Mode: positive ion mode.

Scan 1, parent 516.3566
strong (>30%): 87.044 [C4H7O2+] 103.039 [C4H7O3+] 121.066 [C8H9O+] 147.068 165.091 [C10H13O2+] 241.144 [C13H21O4+] 247.205 [C17H27O+] 291.233 [C19H31O2+] 373.187 [C18H29O8+] 516.355 [C27H50NO8+ (precursor)]
medium (5-30%): 85.101 [C6H13+] 104.042 105.069 [C8H9+] 107.087 [C8H11+] 119.088 133.066 [C9H9O+] 135.083 148.087 166.090 175.097 [C8H15O4+] 177.131 179.107 [C11H15O2+] 209.117 [C12H17O3+] 235.116 [C10H19O6+] 248.208 352.939 374.185 [C17H28NO8+] 499.329 [C27H47O8+ (loss of NH3)]
Assignment: Composition C27H50NO8+; not identified further. Retention 4.1 min.

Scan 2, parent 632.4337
strong (>30%): 491.411 [C31H55O4+]
medium (5-30%): 93.069 [C7H9+] 121.102 [C9H13+] 252.237 492.414
weak (<5%): 83.085 [C6H11+] 95.087 109.102 [C8H13+] 135.122 191.181 209.192 [C14H25O+] 283.224 491.350
Assignment: Composition C33H63NO8P+; not identified further. Retention 4.9 min.

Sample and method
Instrument: Maxis II HD Bruker q-TOF
Study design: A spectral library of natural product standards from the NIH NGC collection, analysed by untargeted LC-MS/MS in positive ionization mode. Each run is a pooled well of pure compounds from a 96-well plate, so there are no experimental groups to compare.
Run type: blank
Dataset: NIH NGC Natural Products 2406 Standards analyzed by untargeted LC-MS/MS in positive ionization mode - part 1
Tags: Natural Products, NIH, Standards, Spectral libraries, Pure compounds
